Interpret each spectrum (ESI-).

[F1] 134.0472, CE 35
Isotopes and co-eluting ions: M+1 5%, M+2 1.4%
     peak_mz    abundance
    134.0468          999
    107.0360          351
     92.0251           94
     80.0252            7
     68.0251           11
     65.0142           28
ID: Neutral losses: CHN (hydrogen cyanide) to 107.0360. C5H5N5, seen as [M-H]-. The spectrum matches Adenine, c12ncnc(N)c1nc[nH]2 (MSI level 2). (Organoheterocyclic compounds / Imidazopyrimidines). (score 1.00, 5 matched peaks). It comes off at 610 s.

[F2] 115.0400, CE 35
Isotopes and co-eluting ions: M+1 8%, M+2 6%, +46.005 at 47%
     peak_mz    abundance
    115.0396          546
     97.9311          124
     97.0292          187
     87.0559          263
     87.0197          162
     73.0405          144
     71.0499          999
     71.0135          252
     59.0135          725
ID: Fragment formulas: 97.0292 C5H5O2-, 71.0499 C4H7O-, 71.0135 C3H3O2-, 59.0135 C2H3O2-. The ion is C5H7O3-. (p = 1.00). It comes off at 612 s.

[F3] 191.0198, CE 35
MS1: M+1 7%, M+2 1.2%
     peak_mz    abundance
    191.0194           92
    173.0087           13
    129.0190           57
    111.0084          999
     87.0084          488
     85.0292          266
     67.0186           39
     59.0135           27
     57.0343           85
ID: Citric acid, C6H8O7, [M-H]-, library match (level 2). SMILES O=C(O)CC(O)(CC(=O)O)C(=O)O Isomers are not excluded. Belongs to Organic acids and derivatives > Carboxylic acids and derivatives. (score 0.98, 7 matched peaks). It comes off at 612 s.

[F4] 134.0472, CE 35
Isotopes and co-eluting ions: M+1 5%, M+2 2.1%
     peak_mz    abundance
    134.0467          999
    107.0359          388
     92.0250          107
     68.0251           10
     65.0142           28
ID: Peaks explained: 107.0359 C4H3N4-, 92.0250 C4H2N3-. Best structure, with high confidence: Adenine, Nc1nc[nH]c2ncnc1-2 (C5H5N5, [M-H]-). (p = 0.95). It comes off at 615 s.
Chance of each structure for C5H5N5 [M-H]-: 95% Adenine, Nc1nc[nH]c2ncnc1-2 | 5% something else

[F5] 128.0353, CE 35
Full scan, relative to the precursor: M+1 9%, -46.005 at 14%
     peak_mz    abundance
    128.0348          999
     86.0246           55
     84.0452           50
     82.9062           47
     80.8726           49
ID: Fragments: 86.0246 C3H4NO2-, 84.0452 C4H6NO-. The ion is C5H6NO3-. (p = 0.99). It comes off at 611 s.

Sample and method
Sample origin: Homo sapiens
Instrument: Thermo Orbitrap Fusion Lumos Tribrid
Sample metadata: material: pre-infusion CD19 CAR-T cells; clinical group: leukemia; method: HILIC negative mode; outcome: Short term responders; sample source: CAR-T cells
Study: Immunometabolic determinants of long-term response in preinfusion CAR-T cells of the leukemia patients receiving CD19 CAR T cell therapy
